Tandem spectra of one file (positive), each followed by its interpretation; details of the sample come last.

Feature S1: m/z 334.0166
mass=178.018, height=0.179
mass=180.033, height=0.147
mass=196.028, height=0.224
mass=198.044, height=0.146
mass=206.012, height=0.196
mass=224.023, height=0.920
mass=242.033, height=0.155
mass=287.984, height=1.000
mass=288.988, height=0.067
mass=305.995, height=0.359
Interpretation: Not annotated. It comes off at 1.1 min.

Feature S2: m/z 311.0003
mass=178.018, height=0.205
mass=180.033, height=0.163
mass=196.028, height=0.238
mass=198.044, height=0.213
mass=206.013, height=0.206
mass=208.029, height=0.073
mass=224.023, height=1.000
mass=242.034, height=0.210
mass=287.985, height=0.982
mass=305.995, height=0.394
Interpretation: Unassigned. It comes off at 1.2 min.

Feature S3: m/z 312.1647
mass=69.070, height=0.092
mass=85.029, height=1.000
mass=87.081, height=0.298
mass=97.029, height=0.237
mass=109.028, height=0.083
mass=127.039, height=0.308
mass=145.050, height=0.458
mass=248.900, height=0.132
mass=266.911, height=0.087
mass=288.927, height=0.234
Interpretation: Likely formula C12H22O8 ([M+NH4]+, ion C12H26NO8+). Estimated probability 0.95. It comes off at 1.5 min.
Peaks: 145.050 = C6H9O4+ loss of C6H17NO4; 127.039 = C6H7O3+ loss of C6H19NO5; 109.028 = C6H5O2+; 97.029 = C5H5O2+; 87.081 = C5H11O+; 85.029 = C4H5O2+; 69.070 = C5H9+

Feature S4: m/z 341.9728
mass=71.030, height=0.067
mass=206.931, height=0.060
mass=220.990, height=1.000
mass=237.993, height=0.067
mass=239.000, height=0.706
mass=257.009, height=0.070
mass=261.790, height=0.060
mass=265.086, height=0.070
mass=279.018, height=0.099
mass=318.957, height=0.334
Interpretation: No annotation. It comes off at 1.8 min.

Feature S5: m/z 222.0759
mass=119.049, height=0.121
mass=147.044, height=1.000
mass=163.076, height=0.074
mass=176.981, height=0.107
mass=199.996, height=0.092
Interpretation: Ion formula C11H12NO4+; adduct and structure open. Estimated probability 1.00. It comes off at 2.1 min.
Peaks: 163.076 = C10H11O2+ loss of CHNO2; 147.044 = C9H7O2+ loss of C2H5NO2; 119.049 = C8H7O+ loss of C3H5NO3

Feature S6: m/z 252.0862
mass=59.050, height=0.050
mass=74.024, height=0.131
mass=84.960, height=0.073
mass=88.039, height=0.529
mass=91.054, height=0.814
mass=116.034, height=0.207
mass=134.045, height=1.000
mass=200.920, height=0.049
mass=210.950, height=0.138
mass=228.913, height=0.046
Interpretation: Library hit: Phenylacetylaspartic acid; C12H13NO5; [M+H]+; O=C(O)CC(NC(=O)Cc1ccccc1)C(=O)O. (Organic acids and derivatives / Carboxylic acids and derivatives). It comes off at 2.1 min.
Peaks: 134.045 = C4H8NO4+ loss of C8H6O; 116.034 = C4H6NO3+ loss of C8H8O2; 91.054 = C7H7+ benzyl/tropylium; 88.039 = C3H6NO2+ loss of C9H8O3; 74.024 = C2H4NO2+ loss of C10H10O3

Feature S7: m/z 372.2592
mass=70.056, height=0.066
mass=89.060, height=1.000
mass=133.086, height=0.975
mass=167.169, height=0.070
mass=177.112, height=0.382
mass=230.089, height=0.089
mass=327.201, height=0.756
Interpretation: Likely formula C16H34O8 ([M+NH4]+, ion C16H38NO8+). Class: Organooxygen compounds. Estimated probability 0.94. It comes off at 2.3 min.
Peaks: 327.201 = C14H31O8+ loss of C2H7N; 177.112 = C8H17O4+ loss of C8H21NO4; 133.086 = C6H13O3+; 89.060 = C4H9O2+
Candidates for C16H34O8 [M+NH4]+, with the chance of each: CCOCCOCCOCCOCCOCCOCCOCCO, p=0.20; none of these, p=0.80

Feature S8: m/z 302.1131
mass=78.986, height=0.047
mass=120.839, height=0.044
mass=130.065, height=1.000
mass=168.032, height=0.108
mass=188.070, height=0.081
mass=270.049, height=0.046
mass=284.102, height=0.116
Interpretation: C15H16N3O4+ fits the precursor and fragments; [M+H]+ of C15H15N3O4. Structure not assigned. It comes off at 2.3 min.
Peaks: 284.102 = C15H14N3O3+ loss of H2O; 188.070 = C11H10NO2+ loss of C4H6N2O2; 130.065 = C9H8N+ loss of C6H8N2O4

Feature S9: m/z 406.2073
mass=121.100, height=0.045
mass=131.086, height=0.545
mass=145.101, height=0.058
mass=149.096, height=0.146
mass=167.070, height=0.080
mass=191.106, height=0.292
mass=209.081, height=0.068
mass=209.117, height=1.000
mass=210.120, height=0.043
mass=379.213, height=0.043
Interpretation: Likely formula C18H28O9 ([M+NH4]+, ion C18H32NO9+). Class: Fatty Acyls. Estimated probability 0.98. It comes off at 2.3 min.
Peaks: 209.117 = C12H17O3+ loss of C6H15NO6; 209.081 = C11H13O4+ loss of C7H19NO5; 191.106 = C12H15O2+; 167.070 = C9H11O3+; 149.096 = C10H13O+; 145.101 = C11H13+; 131.086 = C10H11+; 121.100 = C9H13+
Candidates for C18H28O9 [M+NH4]+, with the chance of each: CC=CC(CC1C(=O)CCC1CC(=O)O)OC1OC(CO)C(O)C(O)C1O, p=0.14; beta-Glucopyranosyl-11-hydroxyjasmonic acid, CC(C=CCC1C(=O)CCC1CC(=O)O)OC1OC(CO)C(O)C(O)C1O, p=0.14; O=C(O)CC1CCC(=O)C1CCC=CCOC1OC(CO)C(O)C(O)C1O, p=0.09; O=C(O)CC1CCC(=O)C1CC=CCCOC1C(CO)OC(O)C(O)C1O, p=0.05; none of these, p=0.58

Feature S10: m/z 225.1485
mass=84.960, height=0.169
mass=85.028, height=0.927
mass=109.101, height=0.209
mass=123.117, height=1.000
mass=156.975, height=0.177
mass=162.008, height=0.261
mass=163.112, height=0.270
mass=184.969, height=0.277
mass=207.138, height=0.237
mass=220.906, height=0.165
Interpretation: Ion formula C13H21O3+; adduct and structure open. Another ion of the same compound would help confirm this. Estimated probability 0.94. It comes off at 2.4 min.
Peaks: 207.138 = C13H19O2+ loss of H2O; 163.112 = C11H15O+ loss of C2H6O2; 123.117 = C9H15+ loss of C4H6O3; 109.101 = C8H13+ loss of C5H8O3; 85.028 = C4H5O2+ loss of C9H16O

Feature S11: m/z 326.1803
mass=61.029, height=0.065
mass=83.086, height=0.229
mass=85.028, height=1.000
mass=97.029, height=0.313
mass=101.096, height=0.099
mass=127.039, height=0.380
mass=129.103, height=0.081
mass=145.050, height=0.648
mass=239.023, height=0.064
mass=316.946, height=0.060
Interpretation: Likely formula C13H24O8 ([M+NH4]+, ion C13H28NO8+). Class: Fatty Acyls. Estimated probability 0.95. It comes off at 2.6 min.
Peaks: 145.050 = C6H9O4+ loss of C7H19NO4; 127.039 = C6H7O3+ loss of C7H21NO5; 101.096 = C6H13O+; 97.029 = C5H5O2+; 85.028 = C4H5O2+; 83.086 = C6H11+; 61.029 = C2H5O2+

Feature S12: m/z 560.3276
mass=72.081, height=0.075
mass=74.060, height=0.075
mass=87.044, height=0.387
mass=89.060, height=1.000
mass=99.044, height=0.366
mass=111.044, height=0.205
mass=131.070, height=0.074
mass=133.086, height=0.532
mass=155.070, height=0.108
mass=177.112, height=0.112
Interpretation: Likely formula C24H46O13 ([M+NH4]+, ion C24H50NO13+). Estimated probability 0.95. It comes off at 2.9 min.
Peaks: 177.112 = C8H17O4+; 155.070 = C8H11O3+; 133.086 = C6H13O3+; 131.070 = C6H11O3+; 111.044 = C6H7O2+; 99.044 = C5H7O2+; 89.060 = C4H9O2+; 87.044 = C4H7O2+

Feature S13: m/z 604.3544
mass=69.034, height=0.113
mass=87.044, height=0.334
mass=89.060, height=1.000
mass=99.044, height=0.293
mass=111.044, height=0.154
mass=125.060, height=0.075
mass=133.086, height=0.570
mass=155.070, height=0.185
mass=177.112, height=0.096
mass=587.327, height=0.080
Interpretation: Likely formula C26H50O14 ([M+NH4]+, ion C26H54NO14+). Estimated probability 0.96. It comes off at 2.9 min.
Peaks: 587.327 = C26H51O14+ loss of NH3; 177.112 = C8H17O4+; 155.070 = C8H11O3+; 133.086 = C6H13O3+; 125.060 = C7H9O2+; 111.044 = C6H7O2+; 99.044 = C5H7O2+; 89.060 = C4H9O2+; 87.044 = C4H7O2+; 69.034 = C4H5O+

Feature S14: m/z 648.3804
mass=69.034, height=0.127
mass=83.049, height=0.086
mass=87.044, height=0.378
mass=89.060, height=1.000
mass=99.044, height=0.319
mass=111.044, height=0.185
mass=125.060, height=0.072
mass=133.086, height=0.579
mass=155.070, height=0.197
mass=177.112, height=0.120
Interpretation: Likely formula C28H54O15 ([M+NH4]+, ion C28H58NO15+). Estimated probability 0.95. It comes off at 3.0 min.
Peaks: 177.112 = C8H17O4+; 155.070 = C8H11O3+; 133.086 = C6H13O3+; 125.060 = C7H9O2+; 111.044 = C6H7O2+; 99.044 = C5H7O2+; 89.060 = C4H9O2+; 87.044 = C4H7O2+; 83.049 = C5H7O+; 69.034 = C4H5O+
Candidates for C28H54O15 [M+NH4]+, with the chance of each: OCCOCCOCCOCCOCCOCCOC1COC2C(OCCOCCOCCOCCOCCO)COC12 (in silico), p=0.14; none of these, p=0.86

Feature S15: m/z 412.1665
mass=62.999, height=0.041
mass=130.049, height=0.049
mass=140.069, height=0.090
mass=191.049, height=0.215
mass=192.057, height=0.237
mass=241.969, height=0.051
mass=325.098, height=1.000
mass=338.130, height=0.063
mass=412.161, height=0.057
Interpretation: No confident match or formula. It comes off at 3.0 min.

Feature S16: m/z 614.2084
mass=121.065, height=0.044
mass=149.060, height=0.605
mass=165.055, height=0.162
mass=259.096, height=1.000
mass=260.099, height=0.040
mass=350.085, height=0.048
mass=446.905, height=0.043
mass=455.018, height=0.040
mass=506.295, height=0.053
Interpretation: Likely formula C27H32O15 ([M+NH4]+, ion C27H36NO15+). Class: Stilbenes. Estimated probability 0.97. It comes off at 3.1 min.
Peaks: 259.096 = C15H15O4+; 165.055 = C9H9O3+; 149.060 = C9H9O2+; 121.065 = C8H9O+

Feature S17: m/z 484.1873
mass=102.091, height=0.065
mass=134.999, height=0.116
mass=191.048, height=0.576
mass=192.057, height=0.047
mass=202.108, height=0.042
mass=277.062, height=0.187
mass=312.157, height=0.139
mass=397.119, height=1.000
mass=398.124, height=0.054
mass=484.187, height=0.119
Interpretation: Not annotated. It comes off at 3.1 min.

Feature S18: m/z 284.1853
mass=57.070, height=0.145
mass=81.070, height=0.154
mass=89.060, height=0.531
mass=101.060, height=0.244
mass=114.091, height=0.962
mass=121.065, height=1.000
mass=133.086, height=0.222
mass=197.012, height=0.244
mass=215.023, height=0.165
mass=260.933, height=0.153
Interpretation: Ion formula C15H26NO4+; adduct and structure open. Estimated probability 0.99. It comes off at 3.1 min.
Peaks: 121.065 = C8H9O+ loss of C7H17NO3; 114.091 = C6H12NO+ loss of C9H14O3; 101.060 = C5H9O2+ loss of C10H17NO2; 81.070 = C6H9+; 57.070 = C4H9+

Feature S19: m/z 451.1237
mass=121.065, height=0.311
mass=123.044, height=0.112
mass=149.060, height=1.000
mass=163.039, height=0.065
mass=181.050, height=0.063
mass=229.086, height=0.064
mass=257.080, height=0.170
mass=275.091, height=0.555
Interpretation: Likely formula C21H22O11 ([M+H]+, ion C21H23O11+). Class: Stilbenes. Estimated probability 0.98. It comes off at 3.3 min.
Peaks: 275.091 = C15H15O5+ loss of C6H8O6; 257.080 = C15H13O4+ loss of C6H10O7; 229.086 = C14H13O3+; 181.050 = C9H9O4+; 163.039 = C9H7O3+; 149.060 = C9H9O2+; 123.044 = C7H7O2+; 121.065 = C8H9O+

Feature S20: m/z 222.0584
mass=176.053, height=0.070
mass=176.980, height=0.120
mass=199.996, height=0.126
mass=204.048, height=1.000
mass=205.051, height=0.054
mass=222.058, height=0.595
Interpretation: Ion formula C11H12NO2S+; adduct and structure open. Estimated probability 0.97. It comes off at 3.4 min.
Peaks: 222.058 = precursor; 204.048 = C11H10NOS+ loss of H2O; 176.053 = C10H10NS+ loss of CH2O2
Candidates for C11H11NO2S [M+H]+, with the chance of each: 4-(1,3-benzothiazol-2-yl)butanoic acid, O=C(O)CCCc1nc2ccccc2s1, p=0.25; none of these, p=0.75

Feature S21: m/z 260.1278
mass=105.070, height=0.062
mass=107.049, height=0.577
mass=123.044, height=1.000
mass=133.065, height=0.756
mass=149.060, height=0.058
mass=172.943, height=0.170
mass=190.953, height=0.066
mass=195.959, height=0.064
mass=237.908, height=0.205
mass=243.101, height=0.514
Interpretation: Ion formula C15H18NO3+; adduct and structure open. Estimated probability 1.00. It comes off at 3.4 min.
Peaks: 243.101 = C15H15O3+ loss of NH3; 149.060 = C9H9O2+ loss of C6H9NO; 133.065 = C9H9O+ loss of C6H9NO2; 123.044 = C7H7O2+ loss of C8H11NO; 107.049 = C7H7O+ loss of C8H11NO2; 105.070 = C8H9+ loss of C7H9NO3

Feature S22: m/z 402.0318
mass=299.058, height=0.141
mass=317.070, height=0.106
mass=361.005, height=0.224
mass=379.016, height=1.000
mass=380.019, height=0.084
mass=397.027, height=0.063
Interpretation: Unknown. It comes off at 3.5 min.

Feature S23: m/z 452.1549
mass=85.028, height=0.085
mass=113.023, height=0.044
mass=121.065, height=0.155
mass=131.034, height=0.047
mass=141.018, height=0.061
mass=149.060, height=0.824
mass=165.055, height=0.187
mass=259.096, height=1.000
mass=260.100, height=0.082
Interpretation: Likely formula C21H22O10 ([M+NH4]+, ion C21H26NO10+). Estimated probability 0.97. It comes off at 3.6 min.
Peaks: 259.096 = C15H15O4+ loss of C6H11NO6; 165.055 = C9H9O3+; 149.060 = C9H9O2+; 141.018 = C6H5O4+; 131.034 = C5H7O4+; 121.065 = C8H9O+; 113.023 = C5H5O3+; 85.028 = C4H5O2+
Candidates for C21H22O10 [M+NH4]+, with the chance of each: CC(C(=O)c1ccc(OC2OC(C(=O)O)C(O)C(O)C2O)cc1O)c1ccc(O)cc1, p=0.16; O=C(CCc1ccccc1O)c1cc(O)ccc1OC1OC(C(=O)O)C(O)C(O)C1O, p=0.05; O=C(CCc1ccccc1O)c1cc(OC2OC(C(=O)O)C(O)C(O)C2O)ccc1O, p=0.04; none of these, p=0.75

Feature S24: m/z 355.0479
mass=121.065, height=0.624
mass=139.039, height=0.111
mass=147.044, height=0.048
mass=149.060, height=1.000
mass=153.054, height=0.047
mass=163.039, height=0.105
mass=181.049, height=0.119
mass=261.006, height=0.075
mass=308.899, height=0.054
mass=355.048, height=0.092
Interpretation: Formula only (level 4): C15H14O8S, [M+H]+. It comes off at 3.7 min.
Peaks: 355.048 = precursor; 261.006 = C9H9O7S+ loss of C6H6O; 181.049 = C9H9O4+ loss of C6H6O4S; 163.039 = C9H7O3+ loss of C6H8O5S; 153.054 = C8H9O3+; 149.060 = C9H9O2+; 147.044 = C9H7O2+; 139.039 = C7H7O3+; 121.065 = C8H9O+

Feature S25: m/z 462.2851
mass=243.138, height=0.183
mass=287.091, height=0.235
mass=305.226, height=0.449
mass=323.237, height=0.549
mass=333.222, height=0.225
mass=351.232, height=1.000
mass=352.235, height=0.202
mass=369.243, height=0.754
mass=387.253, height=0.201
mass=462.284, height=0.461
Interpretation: Ion formula C26H40NO6+; adduct and structure open. Class: Steroids and steroid derivatives. Estimated probability 0.96. It comes off at 3.9 min.
Peaks: 462.284 = precursor; 387.253 = C24H35O4+ loss of C2H5NO2; 369.243 = C24H33O3+ loss of C2H7NO3; 351.232 = C24H31O2+ loss of C2H9NO4; 333.222 = C24H29O+ loss of C2H11NO5; 323.237 = C23H31O+ loss of C3H9NO5; 305.226 = C23H29+ loss of C3H11NO6; 243.138 = C16H19O2+

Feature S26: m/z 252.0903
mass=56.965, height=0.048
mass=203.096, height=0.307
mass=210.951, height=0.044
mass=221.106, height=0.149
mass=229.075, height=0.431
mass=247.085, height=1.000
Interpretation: Unassigned. It comes off at 4.0 min.

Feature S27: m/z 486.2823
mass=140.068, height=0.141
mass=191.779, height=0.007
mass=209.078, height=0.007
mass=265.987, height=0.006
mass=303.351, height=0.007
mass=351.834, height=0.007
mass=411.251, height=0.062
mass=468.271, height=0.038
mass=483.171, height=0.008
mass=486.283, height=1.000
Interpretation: Likely formula C26H41NO6 ([M+Na]+, ion C26H41NNaO6+). Class: Steroids and steroid derivatives. Estimated probability 0.91. It comes off at 4.2 min.
Peaks: 486.283 = precursor; 468.271 = C26H39NNaO5+ loss of H2O; 411.251 = C24H36NaO4+ loss of C2H5NO2; 209.078 = C9H14NaO4+; 140.068 = C5H11NNaO2+

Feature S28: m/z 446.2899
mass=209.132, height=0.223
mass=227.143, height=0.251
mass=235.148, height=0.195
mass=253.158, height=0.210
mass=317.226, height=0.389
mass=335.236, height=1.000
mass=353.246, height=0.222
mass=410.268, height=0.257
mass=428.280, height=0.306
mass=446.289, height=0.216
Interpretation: Ion formula C26H40NO5+; adduct and structure open. Class: Steroids and steroid derivatives. Estimated probability 0.99. It comes off at 4.2 min.
Peaks: 446.289 = precursor; 428.280 = C26H38NO4+ loss of H2O; 410.268 = C26H36NO3+ loss of 2 H2O; 353.246 = C24H33O2+ loss of C2H7NO3; 335.236 = C24H31O+ loss of C2H9NO4; 317.226 = C24H29+ loss of C2H11NO5; 253.158 = C18H21O+ loss of C8H19NO4; 235.148 = C18H19+; 227.143 = C16H19O+; 209.132 = C16H17+

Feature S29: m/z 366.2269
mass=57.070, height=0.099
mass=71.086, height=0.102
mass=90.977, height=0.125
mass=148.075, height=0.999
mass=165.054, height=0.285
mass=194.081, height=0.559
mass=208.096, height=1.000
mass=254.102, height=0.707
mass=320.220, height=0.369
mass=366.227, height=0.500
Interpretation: Likely formula C20H31NO5 ([M+H]+, ion C20H32NO5+). Class: Carboxylic acids and derivatives. Estimated probability 0.96. It comes off at 4.4 min.
Peaks: 366.227 = precursor; 254.102 = C12H16NO5+ loss of C8H16; 208.096 = C11H14NO3+ loss of C9H18O2; 194.081 = C10H12NO3+ loss of C10H20O2; 165.054 = C9H9O3+; 148.075 = C9H10NO+; 71.086 = C5H11+; 57.070 = C4H9+

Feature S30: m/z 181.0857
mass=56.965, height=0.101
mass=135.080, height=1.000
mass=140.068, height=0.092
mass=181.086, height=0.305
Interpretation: Likely formula C10H12O3 ([M+H]+, ion C10H13O3+). Estimated probability 0.96. It comes off at 4.7 min.
Peaks: 181.086 = precursor; 135.080 = C9H11O+ loss of CH2O2

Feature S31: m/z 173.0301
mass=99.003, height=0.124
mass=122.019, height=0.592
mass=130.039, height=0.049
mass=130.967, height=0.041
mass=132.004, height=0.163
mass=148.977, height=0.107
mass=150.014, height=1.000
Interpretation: No annotation. It comes off at 5.0 min.

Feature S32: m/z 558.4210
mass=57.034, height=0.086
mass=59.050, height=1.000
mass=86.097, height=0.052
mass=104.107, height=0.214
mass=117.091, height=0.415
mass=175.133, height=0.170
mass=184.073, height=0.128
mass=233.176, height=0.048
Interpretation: Ion formula C27H60NO10+; adduct and structure open. Class: Organooxygen compounds. Estimated probability 0.96. It comes off at 5.0 min.
Peaks: 184.073 = C9H12O4+•; 175.133 = C9H19O3+; 117.091 = C6H13O2+; 59.050 = C3H7O+; 57.034 = C3H5O+

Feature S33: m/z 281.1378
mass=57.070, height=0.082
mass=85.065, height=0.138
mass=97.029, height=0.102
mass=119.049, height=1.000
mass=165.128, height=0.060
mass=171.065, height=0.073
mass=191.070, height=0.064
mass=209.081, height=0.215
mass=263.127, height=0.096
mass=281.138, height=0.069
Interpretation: Ion formula C15H21O5+; adduct and structure open. Estimated probability 0.97. It comes off at 5.1 min.
Peaks: 281.138 = precursor; 263.127 = C15H19O4+ loss of H2O; 209.081 = C11H13O4+ loss of C4H8O; 191.070 = C11H11O3+ loss of C4H10O2; 171.065 = C8H11O4+ loss of C7H10O; 165.128 = C11H17O+ loss of C4H4O4; 119.049 = C8H7O+ loss of C7H14O4; 97.029 = C5H5O2+ loss of C10H16O3; 85.065 = C5H9O+ loss of C10H12O4; 57.070 = C4H9+

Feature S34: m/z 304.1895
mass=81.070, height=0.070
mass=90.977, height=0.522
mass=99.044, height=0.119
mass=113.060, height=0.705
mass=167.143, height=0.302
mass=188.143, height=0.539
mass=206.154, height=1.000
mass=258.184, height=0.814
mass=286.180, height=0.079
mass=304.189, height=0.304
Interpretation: Ion formula C18H26NO3+; adduct and structure open. Estimated probability 0.98. It comes off at 5.1 min.
Peaks: 304.189 = precursor; 286.180 = C18H24NO2+ loss of H2O; 258.184 = C17H24NO+ loss of CH2O2; 206.154 = C13H20NO+ loss of C5H6O2; 188.143 = C13H18N+ loss of C5H8O3; 167.143 = C11H19O+ loss of C7H7NO2; 113.060 = C6H9O2+ loss of C12H17NO; 99.044 = C5H7O2+; 81.070 = C6H9+

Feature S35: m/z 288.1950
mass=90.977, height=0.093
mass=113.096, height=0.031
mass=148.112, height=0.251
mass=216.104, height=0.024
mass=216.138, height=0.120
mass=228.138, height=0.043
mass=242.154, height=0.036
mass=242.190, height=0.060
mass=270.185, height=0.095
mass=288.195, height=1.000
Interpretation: The ion is best explained as C18H26NO2+. It comes off at 5.5 min.
Peaks: 288.195 = precursor; 270.185 = C18H24NO+ loss of H2O; 242.190 = C17H24N+ loss of CH2O2; 242.154 = C16H20NO+ loss of C2H6O; 228.138 = C15H18NO+ loss of C3H8O; 216.138 = C14H18NO+ loss of C4H8O; 148.112 = C10H14N+ loss of C8H12O2; 113.096 = C7H13O+ loss of C11H13NO

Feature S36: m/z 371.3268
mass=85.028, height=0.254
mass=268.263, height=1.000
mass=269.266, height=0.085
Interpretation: Ion formula C21H43N2O3+; adduct and structure open. Class: Carboxylic acids and derivatives. Estimated probability 1.00. It comes off at 5.6 min.
Peaks: 268.263 = C17H34NO+ loss of C4H9NO2; 85.028 = C4H5O2+

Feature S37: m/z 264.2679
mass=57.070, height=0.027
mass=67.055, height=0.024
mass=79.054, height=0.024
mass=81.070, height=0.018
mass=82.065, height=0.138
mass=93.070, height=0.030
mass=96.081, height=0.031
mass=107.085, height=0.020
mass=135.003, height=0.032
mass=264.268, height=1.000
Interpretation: Tentative composition C18H34N+. Estimated probability 0.76. It comes off at 5.6 min.
Peaks: 264.268 = precursor; 107.085 = C8H11+ loss of C10H23N; 96.081 = C6H10N+ loss of C12H24; 93.070 = C7H9+ loss of C11H25N; 82.065 = C5H8N+ loss of C13H26; 81.070 = C6H9+ loss of C12H25N; 79.054 = C6H7+ loss of C12H27N; 67.055 = C5H7+ loss of C13H27N; 57.070 = C4H9+

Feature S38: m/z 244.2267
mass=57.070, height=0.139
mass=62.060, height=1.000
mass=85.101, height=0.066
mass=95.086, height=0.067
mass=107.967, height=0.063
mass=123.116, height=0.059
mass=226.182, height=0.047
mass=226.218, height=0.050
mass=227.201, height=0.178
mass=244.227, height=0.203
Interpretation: C14H29NO2, seen as [M+H]+. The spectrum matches N-lauroylethanolamine, CCCCCCCCCCCC(=O)NCCO (MSI level 2). The spectrum does not place double bonds or branches. Compound class: Organonitrogen compounds. It comes off at 5.7 min.
Peaks: 244.227 = precursor; 227.201 = C14H27O2+ loss of NH3; 95.086 = C7H11+ loss of C7H19NO2; 62.060 = C2H8NO+ loss of C12H22O; 57.070 = C4H9+ loss of C10H21NO2
